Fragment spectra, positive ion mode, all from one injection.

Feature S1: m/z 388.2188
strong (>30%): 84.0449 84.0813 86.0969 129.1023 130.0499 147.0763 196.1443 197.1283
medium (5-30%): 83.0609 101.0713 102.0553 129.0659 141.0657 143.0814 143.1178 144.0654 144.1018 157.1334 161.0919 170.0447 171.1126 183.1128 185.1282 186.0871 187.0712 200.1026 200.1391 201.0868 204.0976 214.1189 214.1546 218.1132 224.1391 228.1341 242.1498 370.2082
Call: Ion C16H30N5O6+, likely [M+H]+ of C16H29N5O6; structure open. Class: Polypeptides. It comes off at 61 s.
Peaks: 83.0609 C4H7N2+; 84.0449 C4H6NO+; 84.0813 C5H10N+; 86.0969 C5H12N+; 101.0713 C4H9N2O+; 102.0553 C4H8NO2+; 129.0659 C5H9N2O2+; 129.1023 C6H13N2O+; 130.0499 C5H8NO3+; 141.0657 C6H9N2O2+; 143.0814 C6H11N2O2+; 143.1178 C7H15N2O+; 144.0654 C6H10NO3+; 144.1018 C7H14NO2+; 147.0763 C5H11N2O3+; 157.1334 C8H17N2O+; 161.0919 C6H13N2O3+; 170.0447 C7H8NO4+; 171.1126 C8H15N2O2+; 183.1128 C9H15N2O2+; 185.1282 C9H17N2O2+; 186.0871 C7H12N3O3+; 187.0712 C7H11N2O4+; 196.1443 C10H18N3O+; 197.1283 C10H17N2O2+; 200.1026 C8H14N3O3+; 200.1391 C9H18N3O2+; 201.0868 C8H13N2O4+; 204.0976 C7H14N3O4+; 214.1189 C9H16N3O3+; 214.1546 C10H20N3O2+; 218.1132 C8H16N3O4+; 224.1391 C11H18N3O2+; 228.1341 C10H18N3O3+; 242.1498 C11H20N3O3+; 370.2082 C16H28N5O5+ (loss of H2O)
Candidates for C16H29N5O6 [M+H]+, with the chance of each: Gln-Leu-Gln, CC(C)CC(NC(=O)C(N)CCC(N)=O)C(=O)NC(CCC(N)=O)C(=O)O (14%); Gln-Ile-Gln, CCC(C)C(NC(=O)C(N)CCC(N)=O)C(=O)NC(CCC(N)=O)C(=O)O (3%); not listed (83%)

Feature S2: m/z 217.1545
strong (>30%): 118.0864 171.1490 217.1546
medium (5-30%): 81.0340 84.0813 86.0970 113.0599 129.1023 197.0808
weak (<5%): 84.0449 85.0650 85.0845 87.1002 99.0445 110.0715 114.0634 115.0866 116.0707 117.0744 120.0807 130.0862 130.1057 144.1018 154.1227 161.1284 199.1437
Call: Ion C10H21N2O3+, likely [M+H]+ of C10H20N2O3; structure open. Class: Carboxylic acids and derivatives. It comes off at 61 s.
Peaks: 81.0340 C5H5O+; 84.0813 C5H10N+; 86.0970 C5H12N+; 113.0599 C6H9O2+; 116.0707 C5H10NO2+; 118.0864 C5H12NO2+ (loss of C5H9NO); 129.1023 C6H13N2O+ (loss of C4H8O2); 171.1490 C9H19N2O+ (loss of CH2O2); 199.1437 C10H19N2O2+ (loss of H2O); 217.1546 precursor

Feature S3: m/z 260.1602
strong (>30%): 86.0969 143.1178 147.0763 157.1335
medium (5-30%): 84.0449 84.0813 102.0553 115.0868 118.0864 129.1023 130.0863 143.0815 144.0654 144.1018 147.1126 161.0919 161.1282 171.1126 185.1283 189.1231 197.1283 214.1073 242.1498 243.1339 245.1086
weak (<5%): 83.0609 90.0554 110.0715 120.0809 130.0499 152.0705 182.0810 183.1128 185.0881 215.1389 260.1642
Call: Ion C11H22N3O4+, likely [M+H]+ of C11H21N3O4; structure open. It comes off at 62 s.
Peaks: 83.0609 C4H7N2+; 84.0449 C4H6NO+; 84.0813 C5H10N+; 86.0969 C5H12N+; 102.0553 C4H8NO2+; 115.0868 C5H11N2O+; 118.0864 C5H12NO2+; 129.1023 C6H13N2O+; 130.0499 C5H8NO3+; 130.0863 C6H12NO2+; 143.0815 C6H11N2O2+; 143.1178 C7H15N2O+; 144.0654 C6H10NO3+; 144.1018 C7H14NO2+; 147.0763 C5H11N2O3+; 147.1126 C6H15N2O2+; 152.0705 C8H10NO2+; 157.1335 C8H17N2O+; 161.0919 C6H13N2O3+ (loss of C5H9NO); 161.1282 C7H17N2O2+ (loss of C4H5NO2); 171.1126 C8H15N2O2+ (loss of C3H7NO2); 183.1128 C9H15N2O2+ (loss of C2H7NO2); 185.1283 C9H17N2O2+ (loss of C2H5NO2); 189.1231 C8H17N2O3+ (loss of C3H5NO); 197.1283 C10H17N2O2+ (loss of CH5NO2); 214.1073 C10H16NO4+ (loss of CH6N2); 242.1498 C11H20N3O3+ (loss of H2O); 243.1339 C11H19N2O4+ (loss of NH3)

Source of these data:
Source given for the study: environmental samples
MS platform: Q Exactive
Method: IODA acquisition, positive mode
Material: seawater dissolved organic matter
Study: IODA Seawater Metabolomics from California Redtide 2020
